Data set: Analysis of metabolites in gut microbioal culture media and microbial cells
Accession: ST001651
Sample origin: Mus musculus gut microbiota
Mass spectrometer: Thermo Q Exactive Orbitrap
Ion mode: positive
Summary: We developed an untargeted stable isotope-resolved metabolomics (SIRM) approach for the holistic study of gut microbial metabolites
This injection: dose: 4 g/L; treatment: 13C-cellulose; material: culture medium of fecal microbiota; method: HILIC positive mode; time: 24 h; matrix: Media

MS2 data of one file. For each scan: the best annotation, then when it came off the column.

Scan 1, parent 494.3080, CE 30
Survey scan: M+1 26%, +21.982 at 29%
70.0658	252	C4H8N+
72.0815	97	C4H10N+
84.0813	193	C5H10N+
104.0710	109	C4H10NO2+
110.0715	462	C5H8N3+
129.1022	311	C6H13N2O+
130.0863	170	C6H12NO2+
147.1127	458	C6H15N2O2+
155.0105	124
156.0764	133	C6H10N3O2+
183.1490	437	C10H19N2O+
211.1438	320	C11H19N2O2+
212.0948	181
221.1395	79
229.1544	104	C11H21N2O3+
231.1239	156
234.0768	75
235.1185	999	C11H15N4O2+
236.1221	126
251.1499	160	C12H19N4O2+
260.1962	198
266.1606	86	C12H20N5O2+
330.1918	351	C17H24N5O2+
331.1957	104
357.2489	599
358.2523	126
476.2964	134	C23H38N7O4+ (loss of H2O)
494.3070	167	C23H40N7O5+ (precursor)
Annotation: C23H40N7O5+; most likely C23H39N7O5 as [M+H]+. No structure assigned. (p = 0.98). Eluted at 2.63 min.
Possible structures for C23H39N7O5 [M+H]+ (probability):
CC(C)CC(NC(=O)C1CCCN1C(=O)C(N)Cc1cnc[nH]1)C(=O)NC(CCCCN)C(=O)O (in silico): 0.07
CCC(C)C(NC(=O)C1CCCN1C(=O)C(N)Cc1cnc[nH]1)C(=O)NC(CCCCN)C(=O)O (in silico): 0.03
none of these: 0.90

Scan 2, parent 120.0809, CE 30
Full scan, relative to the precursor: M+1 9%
55.0552	12	C4H7+ (loss of C4H3N)
56.0504	11	C3H6N+ (loss of C5H4)
58.0660	6
59.0499	5
72.0815	58
73.0848	7
83.0497	5
91.0547	17	C7H7+ (loss of CH3N)
93.0703	52	C7H9+ (loss of HCN)
100.0760	10
101.0601	27
102.0633	6
103.0545	137	C8H7+ (loss of NH3)
104.0579	12
118.0322	9
118.0652	20
118.0864	14
118.1227	13
120.0809	999	C8H10N+ (precursor)
Annotation: Composition C8H10N+; not identified further. May be an in-source fragment. (p = 0.96). Eluted at 2.86 min.

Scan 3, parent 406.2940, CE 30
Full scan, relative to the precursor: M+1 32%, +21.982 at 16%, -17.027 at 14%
70.0659	177
72.0814	72
74.0971	200
86.0969	217
89.1077	67
95.0859	46	C7H11+
105.0701	142	C8H9+
109.1013	59	C8H13+
116.0705	82
120.0807	53
121.0647	84	C8H9O+
132.1018	276
145.1008	48	C11H13+
147.1167	136	C11H15+
161.1322	50	C12H17+
216.1380	61	C14H18NO+
225.1230	84
307.2411	51	C23H31+ (loss of CH9NO4)
325.2518	945	C23H33O+ (loss of CH7NO3)
326.2549	220
335.2359	96	C24H31O+ (loss of H9NO3)
337.2517	223
353.2468	343	C24H33O2+ (loss of 2 H2O + NH3)
354.2496	83
355.2626	409
371.2573	999	C24H35O3+ (loss of H2O + NH3)
372.2610	275
373.2711	77
Annotation: Composition C24H40NO4+; not identified further. (p = 0.99). Eluted at 3.15 min.

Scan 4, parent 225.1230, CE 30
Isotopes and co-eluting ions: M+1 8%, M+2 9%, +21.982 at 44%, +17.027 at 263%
70.0658	225	C4H8N+
84.0449	378	C4H6NO+
86.0969	999	C5H12N+
87.1003	52
129.0658	98	C5H9N2O2+ (loss of C6H8O)
141.0656	69	C6H9N2O2+ (loss of C5H8O)
165.0543	37
179.1175	39
181.0968	256	C9H13N2O2+ (loss of C2H4O)
181.1333	37
195.1125	35
197.1282	405	C10H17N2O2+ (loss of CO)
198.1317	50
207.1123	38
209.0917	835	C10H13N2O3+ (loss of CH4)
223.1064	70
225.1228	231	C11H17N2O3+ (precursor)
Annotation: Composition C11H17N2O3+; not identified further. (p = 0.99). Eluted at 3.32 min.

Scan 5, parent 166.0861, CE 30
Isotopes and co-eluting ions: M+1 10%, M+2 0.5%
120.0809	999	C8H10N+ (loss of CH2O2)
121.0842	97
131.0492	34	C9H7O+ (loss of H2O + NH3)
139.0977	39
166.0861	81	C9H12NO2+ (precursor)
Annotation: Putatively Phenylalanine (C9H11NO2, [M+H]+): NC(Cc1ccccc1)C(=O)O. Eluted at 2.88 min.

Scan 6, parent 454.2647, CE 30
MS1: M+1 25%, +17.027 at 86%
70.0658	386	C4H8N+
72.0815	79	C4H10N+
84.0813	140	C5H10N+
87.0906	60
102.1093	60
105.1139	45
115.1125	34
116.0708	47	C5H10NO2+
117.1281	58	C7H17O+
129.1022	444	C6H13N2O+
130.1056	43
130.1314	48
132.1470	41
181.0968	44	C9H13N2O2+
183.1490	36
211.1437	77	C11H19N2O2+
211.1552	40	C10H19N4O+
212.0950	42
213.1232	44	C10H17N2O3+
215.1388	999	C10H19N2O3+
216.1422	128
240.1338	145	C11H18N3O3+
242.2841	44
244.1648	64	C11H22N3O3+
337.1866	61	C16H25N4O4+
339.2025	45	C16H27N4O4+
341.2177	101	C16H29N4O4+
454.2651	110	C21H36N5O6+ (precursor)
Annotation: C21H36N5O6+; most likely C21H35N5O6 as [M+H]+. No structure assigned. (p = 0.92). Eluted at 2.63 min.
Possible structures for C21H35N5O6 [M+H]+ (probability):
CC(C)C(NC(=O)C1CCCN1C(=O)C(CCCCN)NC(=O)C1CCC(=O)N1)C(=O)O (in silico): 0.21
none of these: 0.79

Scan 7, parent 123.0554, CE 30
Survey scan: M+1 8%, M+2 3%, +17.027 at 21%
76.0948	20
79.0548	6
80.0501	50	C5H6N+ (loss of HNCO)
81.0453	66	C4H5N2+ (loss of C2H2O)
81.0705	16
82.0656	10
95.0608	43	C5H7N2+ (loss of CO)
95.0859	7
96.0447	19	C5H6NO+ (loss of HCN)
105.0370	22
106.0290	6	C6H4NO+ (loss of NH3)
107.0606	12
121.0763	6
121.0843	25
121.1501	6
123.0553	999	C6H7N2O+ (precursor)
Annotation: C6H7N2O+; most likely C6H6N2O as [M+H]+. No structure assigned. (p = 0.93). Eluted at 3.43 min.

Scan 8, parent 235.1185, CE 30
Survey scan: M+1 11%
70.0658	52	C4H8N+ pyrrolinium (proline/pyrrolidine immonium)
82.0529	7
110.0715	97	C5H8N3+ histidine immonium
123.0791	13
138.0661	17	C6H8N3O+ (loss of C5H7NO)
162.1024	30	C9H12N3+ (loss of C2H3NO2)
166.0609	50	C7H8N3O2+ (loss of C4H7N)
190.0973	7	C10H12N3O+ (loss of CH3NO)
207.1238	45	C10H15N4O+ (loss of CO)
217.1081	14	C11H13N4O+ (loss of H2O)
235.1186	999	C11H15N4O2+ (precursor)
Annotation: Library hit: Cyclo(his-pro); C11H14N4O2; [M+H]+; O=C1NC(Cc2cnc[nH]2)C(=O)N2CCCC12. Eluted at 2.97 min.

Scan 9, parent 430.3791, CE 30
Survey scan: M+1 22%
57.0707	51
71.0863	44
105.0702	93
121.0649	39
129.1022	37
149.0960	41
151.0752	119
163.1116	37	C11H15O+
164.0831	261
165.0909	999	C10H13O2+
166.0940	104
177.0907	33
191.1065	36
205.1221	125	C13H17O2+
430.3794	382	C29H50O2+ (precursor)
Annotation: C29H50O2, [M]+: alpha-Tocopherol or an isomer (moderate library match). Cc1c(C)c2c(c(C)c1O)CCC(C)(CCCC(C)CCCC(C)CCCC(C)C)O2 Chain, branch and double-bond positions are not determined. Eluted at 2.60 min.

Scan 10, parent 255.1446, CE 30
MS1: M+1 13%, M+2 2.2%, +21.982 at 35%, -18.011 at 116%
70.0658	90	C4H8N+
167.1178	34
195.1126	237	C10H15N2O2+ (loss of CH4N2O)
238.1182	999	C11H16N3O3+ (loss of NH3)
239.1219	126
Annotation: C11H19N4O3+; most likely C11H18N4O3 as [M+H]+. No structure assigned. (p = 0.76). Eluted at 3.01 min.
Possible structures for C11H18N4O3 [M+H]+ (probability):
NC(=O)NCCCC1NC(=O)C2CCCN2C1=O (in silico): 0.22
none of these: 0.78

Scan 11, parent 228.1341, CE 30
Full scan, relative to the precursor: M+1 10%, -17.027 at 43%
70.0658	42	C4H8N+
125.0709	35
141.1021	88	C7H13N2O+ (loss of C3H5NO2)
169.0970	66	C8H13N2O2+ (loss of C2H5NO)
181.0969	999	C9H13N2O2+ (loss of CH5NO)
182.1004	47
211.1074	237	C10H15N2O3+ (loss of NH3)
Annotation: C10H18N3O3+; most likely C10H14N2O3 as [M+NH4]+. No structure assigned. (p = 0.88). Eluted at 3.03 min.

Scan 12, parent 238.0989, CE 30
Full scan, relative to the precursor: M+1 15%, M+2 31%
67.0550	43	C5H7+
70.0658	32
110.0715	44
125.0153	618	C7H6Cl+ chlorobenzyl
126.0185	40
127.0123	61
152.0260	65	C8H7ClN+ (loss of C5H10O)
163.0307	81	C10H8Cl+ (loss of C3H9NO)
165.0100	30
179.0620	627	C11H12Cl+ (loss of C2H5NO)
180.0654	82
181.0590	70
189.0464	73	C12H10Cl+ (loss of CH7NO)
195.1125	36
207.0568	827	C12H12ClO+ (loss of CH5N)
208.0602	116
209.0539	93
220.0884	691	C13H15ClN+ (loss of H2O)
221.0919	102
222.0856	80
236.1223	122
238.0989	999	C13H17ClNO+ (precursor)
Annotation: Best structure, with high confidence: Ketamine, CNC1(c2ccccc2Cl)CCCCC1=O (C13H16ClNO, [M+H]+). Likely class: Benzene and substituted derivatives. (p = 0.96). Eluted at 2.69 min.
Possible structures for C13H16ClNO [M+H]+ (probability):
Ketamine, CNC1(c2ccccc2Cl)CCCCC1=O: 0.96
none of these: 0.04

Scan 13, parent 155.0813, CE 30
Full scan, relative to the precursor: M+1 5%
58.0660	538	C3H8N+ (loss of C4H3NO2)
70.0659	100	C4H8N+ (loss of C3H3NO2)
82.0657	19
83.0497	45	C5H7O+ (loss of C2H4N2O)
86.0605	16
86.0970	21
95.0607	34	C5H7N2+ (loss of C2H4O2)
98.0604	28	C5H8NO+ (loss of C2H3NO)
110.0966	18
113.0712	29	C5H9N2O+ (loss of C2H2O)
115.0867	65
126.0913	17
127.0866	90	C6H11N2O+ (loss of CO)
127.1230	83
137.0708	39	C7H9N2O+ (loss of H2O)
138.0910	20
153.1021	66
155.0813	999	C7H11N2O2+ (precursor)
Annotation: Composition C7H11N2O2+; not identified further. May be an in-source fragment. (p = 1.00). Eluted at 2.53 min.

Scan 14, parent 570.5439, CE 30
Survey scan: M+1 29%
57.0707	176	C4H9+
60.0452	525	C2H6NO+
67.0550	130	C5H7+
69.0706	149	C5H9+
70.0659	134	C4H8N+
71.0863	120	C5H11+
72.0815	97	C4H10N+
81.0704	244	C6H9+
83.0861	236	C6H11+
85.1017	106	C6H13+
95.0859	304	C7H11+
97.1015	215	C7H13+
109.1013	194	C8H13+
111.1171	110	C8H15+
123.1169	99	C9H15+
212.0947	96
266.2838	662	C18H36N+
267.2869	107
268.2631	261	C17H34NO+
284.2943	985	C18H38NO+
285.2976	185
299.2573	98	C18H35O3+
302.3053	98	C18H40NO2+
326.3045	194	C20H40NO2+
534.5234	465	C35H68NO2+ (loss of 2 H2O)
535.5262	192
552.5338	999	C35H70NO3+ (loss of H2O)
553.5367	451
Annotation: C35H72NO4+; most likely C35H71NO4 as [M+H]+. No structure assigned. Likely class: Sphingolipids. (p = 0.98). Eluted at 2.59 min.

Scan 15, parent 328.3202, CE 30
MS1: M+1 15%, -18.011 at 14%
56.0504	91	C3H6N+
57.0707	72	C4H9+
60.0453	89	C2H6NO+
69.0706	50	C5H9+
70.0659	213	C4H8N+
71.0862	65	C5H11+
72.0815	95	C4H10N+
74.0972	52	C4H12N+
81.0705	81	C6H9+
83.0861	64	C6H11+
84.0814	69	C5H10N+
86.0970	99	C5H12N+
87.0906	59
95.0859	77	C7H11+
97.1016	52	C7H13+
102.1094	50
116.0708	383	C5H10NO2+
121.1013	51	C9H13+
123.0791	78
130.0651	190
140.0817	78
186.1236	50
280.2994	167	C19H38N+ (loss of CH4O2)
284.1388	109
292.2995	114	C20H38N+ (loss of 2 H2O)
310.3098	999	C20H40NO+ (loss of H2O)
311.3130	225
312.3256	72
Annotation: C20H42NO2+; most likely C20H41NO2 as [M+H]+. No structure assigned. (p = 0.94). Eluted at 2.75 min.

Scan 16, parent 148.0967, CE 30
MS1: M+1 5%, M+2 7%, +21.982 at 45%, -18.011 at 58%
56.0503	143	C3H6N+ (loss of C3H8O3)
58.0660	334	C3H8N+ (loss of C3H6O3)
72.0815	999	C4H10N+ (loss of C2H4O3)
74.0243	169	C2H4NO2+ (loss of C4H10O)
74.0607	149	C3H8NO+ (loss of C3H6O2)
75.0924	94
79.0548	85
84.0813	94	C5H10N+ (loss of CH2O2 + H2O)
88.0398	103	C3H6NO2+ (loss of C3H8O)
100.0219	143
101.0172	106
102.0286	95
102.0375	128
102.0553	671	C4H8NO2+ (loss of C2H6O)
102.0916	532	C5H12NO+ (loss of CH2O2)
103.0546	312
105.0007	90
107.0494	208
112.1123	211
118.0653	278
129.1386	197
130.0863	83	C6H12NO2+ (loss of H2O)
131.0490	78
146.0269	119
146.0434	424
146.0597	278
146.1650	253
148.0965	509	C6H14NO3+ (precursor)
Annotation: Composition C6H14NO3+; not identified further. (p = 1.00). Eluted at 2.79 min.

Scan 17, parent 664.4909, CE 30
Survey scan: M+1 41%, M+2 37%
57.0707	322	C4H9+
67.0549	117	C5H7+
69.0706	259	C5H9+
71.0862	333	C5H11+
81.0704	355	C6H9+
82.0738	44
83.0860	325	C6H11+
85.1017	224	C6H13+
86.0969	51
95.0859	528	C7H11+
97.1015	283	C7H13+
109.1014	336	C8H13+
111.1170	274	C8H15+
123.1168	279	C9H15+
125.1325	118	C9H17+
132.1018	95	C6H14NO2+
137.1323	168	C10H17+
151.1479	86	C11H19+
207.2106	81	C15H27+
225.2209	102	C15H29O+
268.2628	110	C17H34NO+
299.2574	95	C18H35O3+
439.2028	64
495.2652	237
496.2688	99
523.4711	999	C33H63O4+
524.4742	460
525.4774	127
Annotation: Fragments are those of a phosphatidylethanolamine. Mass fits PE 30:0, C35H70NO8P, as [M+H]+. Sum composition; the individual chains are not resolved. Eluted at 3.13 min.

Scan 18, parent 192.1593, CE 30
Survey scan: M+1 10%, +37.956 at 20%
59.0500	24	C3H7O+
98.0968	79	C6H12N+ (loss of C3H10O3)
116.1071	48	C6H14NO+ (loss of C3H8O2)
146.0269	19
156.1382	118	C9H18NO+ (loss of 2 H2O)
174.1487	578	C9H20NO2+ (loss of H2O)
175.1520	61
192.1592	999	C9H22NO3+ (precursor)
Annotation: Putatively Triisopropanolamine (C9H21NO3, [M+H]+): CC(O)CN(CC(C)O)CC(C)O. Eluted at 2.55 min.

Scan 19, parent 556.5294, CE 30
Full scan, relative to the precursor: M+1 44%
57.0708	181	C4H9+
60.0452	559	C2H6NO+
67.0550	110	C5H7+
69.0706	146	C5H9+
71.0862	161	C5H11+
81.0705	258	C6H9+
83.0861	219	C6H11+
85.1018	106	C6H13+
95.0860	308	C7H11+
97.1016	216	C7H13+
109.1014	242	C8H13+
111.1170	104	C8H15+
120.0809	293	C8H10N+
123.1168	113	C9H15+
166.0861	538
252.2684	133	C17H34N+
254.2477	181	C16H32NO+
266.2839	475	C18H36N+
267.2877	95
270.2789	257	C17H36NO+
284.2945	755	C18H38NO+
285.2983	144
299.2575	329	C18H35O3+
326.3044	138	C20H40NO2+
520.5082	415	C34H66NO2+ (loss of 2 H2O)
521.5114	167
538.5182	999	C34H68NO3+ (loss of H2O)
539.5216	431
Annotation: C34H70NO4+; most likely C34H69NO4 as [M+H]+. No structure assigned. Likely class: Sphingolipids. (p = 0.95). Eluted at 2.80 min.

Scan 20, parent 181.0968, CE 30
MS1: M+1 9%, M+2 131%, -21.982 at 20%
70.0658	51	C4H8N+
72.0716	10
84.0449	16	C4H6NO+ (loss of C5H7NO)
110.9393	9
117.0574	10	C8H7N+•
117.1281	14
118.1040	9
121.0648	52	C8H9O+ (loss of CH4N2O)
123.0804	36	C8H11O+ (loss of CH2N2O)
125.0710	55	C6H9N2O+ (loss of C3H4O)
133.0422	14
136.0755	47	C8H10NO+ (loss of CH3NO)
137.0707	11	C7H9N2O+ (loss of C2H4O)
138.0912	15	C8H12NO+ (loss of HNCO)
139.0864	9	C7H11N2O+ (loss of C2H2O)
139.1228	34
153.1021	67	C8H13N2O+ (loss of CO)
155.0813	27	C7H11N2O2+ (loss of C2H2)
163.0865	15	C9H11N2O+ (loss of H2O)
164.0703	14	C9H10NO2+ (loss of NH3)
164.1068	12
165.0545	17
165.0656	18	C8H9N2O2+ (loss of CH4)
165.1019	13
179.0477	18
179.0812	16
179.1176	21
181.0969	999	C9H13N2O2+ (precursor)
Annotation: Composition C9H13N2O2+; not identified further. (p = 0.99). Eluted at 3.28 min.
